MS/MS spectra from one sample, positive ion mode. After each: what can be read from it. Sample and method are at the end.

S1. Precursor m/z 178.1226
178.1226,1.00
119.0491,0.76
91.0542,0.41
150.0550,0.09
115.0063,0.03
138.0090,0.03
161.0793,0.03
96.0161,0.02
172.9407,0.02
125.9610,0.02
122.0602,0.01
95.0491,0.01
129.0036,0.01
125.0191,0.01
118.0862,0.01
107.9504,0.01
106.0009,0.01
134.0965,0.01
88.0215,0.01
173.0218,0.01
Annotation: Ion formula C11H16NO+; adduct and structure open. Elutes at 2.9 min.
Peak assignments: 91.0542 C7H7+ (loss of C4H9NO); 119.0491 C8H7O+ (loss of C3H9N); 178.1226 C11H16NO+ (precursor)
Ranked candidates for C11H16NO [M]+: [(E)-2-(4-hydroxyphenyl)ethenyl]-trimethylazanium, C[N+](C)(C)C=Cc1ccc(O)cc1, p=12%; trimethyl(phenacyl)azanium, C[N+](C)(C)CC(=O)c1ccccc1, p=10%; trimethyl-(4-methylbenzoyl)azanium, Cc1ccc(C(=O)[N+](C)(C)C)cc1, p=6%; (2-formylphenyl)methyl-trimethylazanium, C[N+](C)(C)Cc1ccccc1C=O, p=5%; something else, p=67%

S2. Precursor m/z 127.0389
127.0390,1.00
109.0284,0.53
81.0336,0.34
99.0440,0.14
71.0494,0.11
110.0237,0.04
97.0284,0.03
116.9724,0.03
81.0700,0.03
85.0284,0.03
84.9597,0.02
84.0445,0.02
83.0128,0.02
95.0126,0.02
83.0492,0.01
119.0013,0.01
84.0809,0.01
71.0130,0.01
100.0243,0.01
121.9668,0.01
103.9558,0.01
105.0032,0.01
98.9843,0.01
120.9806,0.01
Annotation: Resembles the [M+H]+ spectrum of a known compound (Cc1cc(O)c(C)o1, m/z 113.0597); the precursor differs by +O -H2. Ion C6H7O3+, neutral C6H6O3. The scaffold is a hypothesis. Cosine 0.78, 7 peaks. Elutes at 2.9 min.
Peak assignments: 71.0130 C3H3O2+ (loss of C3H4O); 71.0494 C4H7O+ (loss of C2O2); 81.0336 C5H5O+ (loss of CH2O2); 83.0128 C4H3O2+ (loss of C2H4O); 85.0284 C4H5O2+ (loss of C2H2O); 99.0440 C5H7O2+ (loss of CO); 109.0284 C6H5O2+ (loss of H2O); 127.0390 C6H7O3+ (precursor)

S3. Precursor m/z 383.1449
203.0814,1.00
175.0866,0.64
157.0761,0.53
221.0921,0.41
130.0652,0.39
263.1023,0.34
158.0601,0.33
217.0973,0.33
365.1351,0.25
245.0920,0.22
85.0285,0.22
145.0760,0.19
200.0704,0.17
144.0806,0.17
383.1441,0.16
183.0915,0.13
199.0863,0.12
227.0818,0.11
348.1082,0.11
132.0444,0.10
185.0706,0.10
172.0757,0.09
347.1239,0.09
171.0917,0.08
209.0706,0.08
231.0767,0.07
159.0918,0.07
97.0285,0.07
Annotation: C17H23N2O8+; most likely C17H22N2O8 as [M+H]+. No structure assigned. Elutes at 2.9 min.
Peak assignments: 85.0285 C4H5O2+; 97.0285 C5H5O2+; 130.0652 C9H8N+; 132.0444 C8H6NO+; 144.0806 C10H10N+; 145.0760 C9H9N2+; 157.0761 C10H9N2+; 158.0601 C10H8NO+; 159.0918 C10H11N2+; 171.0917 C11H11N2+; 172.0757 C11H10NO+; 175.0866 C10H11N2O+; 183.0915 C12H11N2+; 185.0706 C11H9N2O+; 199.0863 C12H11N2O+; 200.0704 C12H10NO2+; 203.0814 C11H11N2O2+; 209.0706 C13H9N2O+; 217.0973 C12H13N2O2+; 221.0921 C11H13N2O3+; 231.0767 C12H11N2O3+; 245.0920 C13H13N2O3+; 263.1023 C13H15N2O4+; 347.1239 C17H19N2O6+ (loss of 2 H2O); 348.1082 C17H18NO7+ (loss of H2O + NH3); 365.1351 C17H21N2O7+ (loss of H2O); 383.1441 C17H23N2O8+ (precursor)

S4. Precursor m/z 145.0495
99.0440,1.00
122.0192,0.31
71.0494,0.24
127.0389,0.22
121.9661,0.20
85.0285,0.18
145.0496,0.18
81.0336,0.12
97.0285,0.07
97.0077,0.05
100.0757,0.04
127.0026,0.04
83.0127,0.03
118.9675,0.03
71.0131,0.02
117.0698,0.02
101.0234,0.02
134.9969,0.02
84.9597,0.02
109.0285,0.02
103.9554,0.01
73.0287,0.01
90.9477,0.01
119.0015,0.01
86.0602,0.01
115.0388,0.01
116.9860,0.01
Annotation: Ion formula C6H9O4+; adduct and structure open. Elutes at 2.9 min.
Peak assignments: 71.0494 C4H7O+ (loss of C2H2O3); 81.0336 C5H5O+ (loss of CH2O2 + H2O); 85.0285 C4H5O2+ (loss of C2H4O2); 97.0285 C5H5O2+ (loss of CH4O2); 99.0440 C5H7O2+ (loss of CH2O2); 127.0389 C6H7O3+ (loss of H2O); 145.0496 C6H9O4+ (precursor)

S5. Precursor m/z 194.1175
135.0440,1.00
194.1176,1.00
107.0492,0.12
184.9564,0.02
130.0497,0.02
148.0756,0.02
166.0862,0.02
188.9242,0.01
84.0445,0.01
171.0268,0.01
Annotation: Ion formula C11H16NO2+; adduct and structure open. Elutes at 3.0 min.
Peak assignments: 107.0492 C7H7O+ (loss of C4H9NO); 135.0440 C8H7O2+ (loss of C3H9N); 194.1176 C11H16NO2+ (precursor)

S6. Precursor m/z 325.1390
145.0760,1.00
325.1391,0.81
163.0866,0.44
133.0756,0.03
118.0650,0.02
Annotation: C15H21N2O6+; most likely C15H20N2O6 as [M+H]+. No structure assigned. Class: Organooxygen compounds. Elutes at 3.0 min.
Peak assignments: 145.0760 C9H9N2+; 163.0866 C9H11N2O+; 325.1391 C15H21N2O6+ (precursor)
Ranked candidates for C15H20N2O6 [M+H]+: Cc1ccc2nc(COC3OC(CO)C(O)C(O)C3O)[nH]c2c1 (in silico), p=14%; something else, p=86%

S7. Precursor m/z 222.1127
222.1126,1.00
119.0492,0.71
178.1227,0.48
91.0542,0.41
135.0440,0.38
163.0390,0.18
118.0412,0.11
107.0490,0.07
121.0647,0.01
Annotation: Ion formula C12H16NO3+; adduct and structure open. Elutes at 3.0 min.
Peak assignments: 91.0542 C7H7+; 107.0490 C7H7O+; 118.0412 C8H6O+•; 119.0492 C8H7O+; 135.0440 C8H7O2+ (loss of C4H9NO); 163.0390 C9H7O3+ (loss of C3H9N); 178.1227 C11H16NO+ (loss of CO2); 222.1126 C12H16NO3+ (precursor)

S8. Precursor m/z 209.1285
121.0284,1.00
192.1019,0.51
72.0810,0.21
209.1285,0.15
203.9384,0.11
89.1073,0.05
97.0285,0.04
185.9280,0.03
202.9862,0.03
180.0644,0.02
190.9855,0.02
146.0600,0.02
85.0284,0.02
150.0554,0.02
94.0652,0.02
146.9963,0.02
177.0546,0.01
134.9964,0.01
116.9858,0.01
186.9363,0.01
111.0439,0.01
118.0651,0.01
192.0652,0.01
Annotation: Ion formula C11H17N2O2+; adduct and structure open. Class: Benzene and substituted derivatives. Elutes at 3.0 min.
Peak assignments: 72.0810 C4H10N+; 89.1073 C4H13N2+; 121.0284 C7H5O2+ (loss of C4H12N2); 192.1019 C11H14NO2+ (loss of NH3); 209.1285 C11H17N2O2+ (precursor)

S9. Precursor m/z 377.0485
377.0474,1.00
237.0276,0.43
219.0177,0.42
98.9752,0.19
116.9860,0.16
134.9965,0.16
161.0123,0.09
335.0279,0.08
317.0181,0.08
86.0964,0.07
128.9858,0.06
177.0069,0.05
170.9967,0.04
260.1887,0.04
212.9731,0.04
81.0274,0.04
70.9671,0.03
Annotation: No annotation. Elutes at 3.0 min.

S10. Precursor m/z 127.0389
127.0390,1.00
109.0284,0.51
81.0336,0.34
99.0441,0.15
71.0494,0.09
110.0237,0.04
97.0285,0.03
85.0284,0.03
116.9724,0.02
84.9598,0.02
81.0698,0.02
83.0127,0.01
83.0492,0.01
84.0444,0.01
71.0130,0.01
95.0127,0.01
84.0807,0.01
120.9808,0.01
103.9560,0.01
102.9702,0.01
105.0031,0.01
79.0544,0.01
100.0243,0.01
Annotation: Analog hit: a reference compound | Cc1cc(O)c(C)o1 | [M+H]+ | delta +13.9793 | +O -H2. So [M+H]+ of C6H6O3. Treat the relationship as a lead only. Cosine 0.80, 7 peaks. Elutes at 3.1 min.
Peak assignments: 71.0130 C3H3O2+ (loss of C3H4O); 71.0494 C4H7O+ (loss of C2O2); 81.0336 C5H5O+ (loss of CH2O2); 83.0127 C4H3O2+ (loss of C2H4O); 85.0284 C4H5O2+ (loss of C2H2O); 99.0441 C5H7O2+ (loss of CO); 109.0284 C6H5O2+ (loss of H2O); 127.0390 C6H7O3+ (precursor)

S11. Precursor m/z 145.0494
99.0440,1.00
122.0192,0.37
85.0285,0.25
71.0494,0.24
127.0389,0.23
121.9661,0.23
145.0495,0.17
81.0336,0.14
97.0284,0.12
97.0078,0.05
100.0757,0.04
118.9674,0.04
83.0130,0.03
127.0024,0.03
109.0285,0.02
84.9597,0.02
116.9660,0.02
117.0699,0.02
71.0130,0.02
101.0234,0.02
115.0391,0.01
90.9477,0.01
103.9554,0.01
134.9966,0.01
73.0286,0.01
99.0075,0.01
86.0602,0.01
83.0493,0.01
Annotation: Ion formula C6H9O4+; adduct and structure open. Elutes at 3.1 min.
Peak assignments: 71.0494 C4H7O+ (loss of C2H2O3); 81.0336 C5H5O+ (loss of CH2O2 + H2O); 85.0285 C4H5O2+ (loss of C2H4O2); 97.0284 C5H5O2+ (loss of CH4O2); 99.0440 C5H7O2+ (loss of CH2O2); 127.0389 C6H7O3+ (loss of H2O); 145.0495 C6H9O4+ (precursor)

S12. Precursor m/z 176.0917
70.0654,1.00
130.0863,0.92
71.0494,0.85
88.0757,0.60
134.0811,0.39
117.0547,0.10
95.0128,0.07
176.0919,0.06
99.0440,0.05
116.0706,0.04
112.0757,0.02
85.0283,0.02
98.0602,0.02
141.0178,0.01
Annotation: C7H14NO4+; most likely C7H13NO4 as [M+H]+. No structure assigned. Elutes at 3.1 min.
Peak assignments: 70.0654 C4H8N+; 71.0494 C4H7O+; 88.0757 C4H10NO+ (loss of C3H4O3); 95.0128 C5H3O2+ (loss of C2H11NO2); 99.0440 C5H7O2+ (loss of C2H7NO2); 116.0706 C5H10NO2+ (loss of C2H4O2); 117.0547 C5H9O3+ (loss of C2H5NO); 130.0863 C6H12NO2+ (loss of CH2O2); 134.0811 C5H12NO3+ (loss of C2H2O); 176.0919 C7H14NO4+ (precursor)
Ranked candidates for C7H13NO4 [M+H]+: 5-acetamido-2-hydroxypentanoic acid, CC(=O)NCCCC(O)C(=O)O, p=11%; 2-acetamido-5-hydroxypentanoic acid, CC(=O)NC(CCCO)C(=O)O (in silico), p=7%; something else, p=82%

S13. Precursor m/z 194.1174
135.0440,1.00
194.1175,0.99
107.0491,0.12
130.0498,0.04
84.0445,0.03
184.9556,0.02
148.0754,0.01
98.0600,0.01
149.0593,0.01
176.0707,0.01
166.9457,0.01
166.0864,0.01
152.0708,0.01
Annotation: Ion formula C11H16NO2+; adduct and structure open. Elutes at 3.1 min.
Peak assignments: 107.0491 C7H7O+ (loss of C4H9NO); 135.0440 C8H7O2+ (loss of C3H9N); 194.1175 C11H16NO2+ (precursor)

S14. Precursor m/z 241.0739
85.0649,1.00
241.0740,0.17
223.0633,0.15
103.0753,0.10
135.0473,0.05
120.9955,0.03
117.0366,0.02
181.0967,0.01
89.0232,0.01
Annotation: C8H17O6S+; most likely C8H16O6S as [M+H]+. No structure assigned. Elutes at 3.1 min.
Peak assignments: 85.0649 C5H9O+; 103.0753 C5H11O2+; 135.0473 C5H11O2S+; 223.0633 C8H15O5S+ (loss of H2O); 241.0740 C8H17O6S+ (precursor)

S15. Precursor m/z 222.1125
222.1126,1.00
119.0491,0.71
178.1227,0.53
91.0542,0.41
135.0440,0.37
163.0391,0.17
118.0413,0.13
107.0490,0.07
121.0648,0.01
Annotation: Ion formula C12H16NO3+; adduct and structure open. Elutes at 3.2 min.
Peak assignments: 91.0542 C7H7+; 107.0490 C7H7O+; 118.0413 C8H6O+•; 119.0491 C8H7O+; 135.0440 C8H7O2+ (loss of C4H9NO); 163.0391 C9H7O3+ (loss of C3H9N); 178.1227 C11H16NO+ (loss of CO2); 222.1126 C12H16NO3+ (precursor)

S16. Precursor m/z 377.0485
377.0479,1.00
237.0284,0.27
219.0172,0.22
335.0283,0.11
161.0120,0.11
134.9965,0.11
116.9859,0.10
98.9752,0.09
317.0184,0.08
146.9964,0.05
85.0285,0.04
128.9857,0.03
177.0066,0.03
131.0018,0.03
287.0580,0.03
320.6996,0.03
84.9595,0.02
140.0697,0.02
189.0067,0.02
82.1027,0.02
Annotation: Unknown. Elutes at 3.2 min.

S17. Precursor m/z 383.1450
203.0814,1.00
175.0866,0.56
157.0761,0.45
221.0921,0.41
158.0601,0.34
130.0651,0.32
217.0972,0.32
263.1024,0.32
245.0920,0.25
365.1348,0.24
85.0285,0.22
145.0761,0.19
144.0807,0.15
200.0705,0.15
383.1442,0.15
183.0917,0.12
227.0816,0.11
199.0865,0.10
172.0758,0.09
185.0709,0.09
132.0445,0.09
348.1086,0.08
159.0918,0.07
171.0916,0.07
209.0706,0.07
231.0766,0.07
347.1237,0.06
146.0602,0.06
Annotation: C17H23N2O8+; most likely C17H22N2O8 as [M+H]+. No structure assigned. Elutes at 3.2 min.
Peak assignments: 85.0285 C4H5O2+; 130.0651 C9H8N+; 132.0445 C8H6NO+; 144.0807 C10H10N+; 145.0761 C9H9N2+; 146.0602 C9H8NO+; 157.0761 C10H9N2+; 158.0601 C10H8NO+; 159.0918 C10H11N2+; 171.0916 C11H11N2+; 172.0758 C11H10NO+; 175.0866 C10H11N2O+; 183.0917 C12H11N2+; 185.0709 C11H9N2O+; 199.0865 C12H11N2O+; 200.0705 C12H10NO2+; 203.0814 C11H11N2O2+; 209.0706 C13H9N2O+; 217.0972 C12H13N2O2+; 221.0921 C11H13N2O3+; 231.0766 C12H11N2O3+; 245.0920 C13H13N2O3+; 263.1024 C13H15N2O4+; 347.1237 C17H19N2O6+ (loss of 2 H2O); 348.1086 C17H18NO7+ (loss of H2O + NH3); 365.1348 C17H21N2O7+ (loss of H2O); 383.1442 C17H23N2O8+ (precursor)

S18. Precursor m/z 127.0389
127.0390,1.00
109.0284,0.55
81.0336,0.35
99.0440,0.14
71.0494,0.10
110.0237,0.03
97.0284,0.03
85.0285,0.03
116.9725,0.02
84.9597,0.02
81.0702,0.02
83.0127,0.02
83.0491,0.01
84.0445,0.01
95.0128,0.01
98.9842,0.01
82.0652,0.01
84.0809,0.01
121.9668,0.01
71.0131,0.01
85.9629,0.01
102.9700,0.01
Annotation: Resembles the [M+H]+ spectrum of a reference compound (Cc1cc(O)c(C)o1, m/z 113.0597); the precursor differs by +O -H2. Formula C6H6O3, [M+H]+. Suggests CH2 oxidized to a carbonyl. Treat the relationship as a lead only. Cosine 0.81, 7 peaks. Elutes at 3.3 min.
Peak assignments: 71.0131 C3H3O2+ (loss of C3H4O); 71.0494 C4H7O+ (loss of C2O2); 81.0336 C5H5O+ (loss of CH2O2); 83.0127 C4H3O2+ (loss of C2H4O); 85.0285 C4H5O2+ (loss of C2H2O); 99.0440 C5H7O2+ (loss of CO); 109.0284 C6H5O2+ (loss of H2O); 127.0390 C6H7O3+ (precursor)

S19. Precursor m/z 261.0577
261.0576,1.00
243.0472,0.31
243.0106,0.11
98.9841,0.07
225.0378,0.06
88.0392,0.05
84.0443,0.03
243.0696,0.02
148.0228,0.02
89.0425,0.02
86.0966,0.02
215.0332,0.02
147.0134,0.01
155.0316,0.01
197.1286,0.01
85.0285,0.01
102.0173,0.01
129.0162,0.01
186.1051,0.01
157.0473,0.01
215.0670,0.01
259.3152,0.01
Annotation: C8H14NaO8+; most likely C8H14O8 as [M+Na]+. No structure assigned. Elutes at 3.3 min.
Peak assignments: 85.0285 C4H5O2+; 155.0316 C5H8NaO4+; 243.0472 C8H12NaO7+ (loss of H2O); 261.0576 C8H14NaO8+ (precursor)
Ranked candidates for C8H14O8 [M+Na]+: 3-Deoxy-manno-oct-2-ulosonic acid, O=C(O)C1(O)CC(O)C(O)C(C(O)CO)O1, p=45%; 2,3,4,5-tetrahydroxyoctanedioic acid, O=C(O)CCC(O)C(O)C(O)C(O)C(=O)O, p=5%; O=C(O)C(=O)CC(O)C(O)C(O)C(O)CO, p=5%; 2,4,5,6-tetrahydroxyoctanedioic acid, O=C(O)CC(O)C(O)C(O)CC(O)C(=O)O, p=3%; something else, p=42%

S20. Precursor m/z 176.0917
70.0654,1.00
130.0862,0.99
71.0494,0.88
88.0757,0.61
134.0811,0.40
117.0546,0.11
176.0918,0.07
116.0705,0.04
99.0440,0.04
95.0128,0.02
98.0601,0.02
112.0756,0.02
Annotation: C7H14NO4+; most likely C7H13NO4 as [M+H]+. No structure assigned. Elutes at 3.3 min.
Peak assignments: 70.0654 C4H8N+; 71.0494 C4H7O+; 88.0757 C4H10NO+ (loss of C3H4O3); 116.0705 C5H10NO2+ (loss of C2H4O2); 117.0546 C5H9O3+ (loss of C2H5NO); 130.0862 C6H12NO2+ (loss of CH2O2); 134.0811 C5H12NO3+ (loss of C2H2O); 176.0918 C7H14NO4+ (precursor)
Ranked candidates for C7H13NO4 [M+H]+: 5-acetamido-2-hydroxypentanoic acid, CC(=O)NCCCC(O)C(=O)O, p=11%; 2-acetamido-5-hydroxypentanoic acid, CC(=O)NC(CCCO)C(=O)O (in silico), p=7%; something else, p=82%

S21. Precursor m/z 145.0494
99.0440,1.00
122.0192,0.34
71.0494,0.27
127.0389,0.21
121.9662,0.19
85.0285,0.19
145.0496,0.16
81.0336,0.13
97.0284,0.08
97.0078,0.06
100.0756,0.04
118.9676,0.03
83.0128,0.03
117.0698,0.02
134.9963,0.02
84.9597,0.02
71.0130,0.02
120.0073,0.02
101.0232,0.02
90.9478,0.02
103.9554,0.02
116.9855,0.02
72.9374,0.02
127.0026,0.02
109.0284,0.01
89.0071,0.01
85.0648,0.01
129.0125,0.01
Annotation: Ion formula C6H9O4+; adduct and structure open. Elutes at 3.3 min.
Peak assignments: 71.0494 C4H7O+ (loss of C2H2O3); 81.0336 C5H5O+ (loss of CH2O2 + H2O); 85.0285 C4H5O2+ (loss of C2H4O2); 97.0284 C5H5O2+ (loss of CH4O2); 99.0440 C5H7O2+ (loss of CH2O2); 127.0389 C6H7O3+ (loss of H2O); 145.0496 C6H9O4+ (precursor)

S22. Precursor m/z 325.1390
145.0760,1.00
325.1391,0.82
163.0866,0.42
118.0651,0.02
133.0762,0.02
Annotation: C15H21N2O6+; most likely C15H20N2O6 as [M+H]+. No structure assigned. Class: Organooxygen compounds. Elutes at 3.3 min.
Peak assignments: 145.0760 C9H9N2+; 163.0866 C9H11N2O+; 325.1391 C15H21N2O6+ (precursor)
Ranked candidates for C15H20N2O6 [M+H]+: Cc1ccc2nc(COC3OC(CO)C(O)C(O)C3O)[nH]c2c1 (in silico), p=14%; something else, p=86%

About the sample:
Organism or sample type: Solanum lycopersicum
MS platform: Q Exactive
Material: Seedling
Method: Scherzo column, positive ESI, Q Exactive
Time: 3 days post planting
Extract: methanol-water (1:1)
Title: Tomato Endophyte Positive Mode
Repository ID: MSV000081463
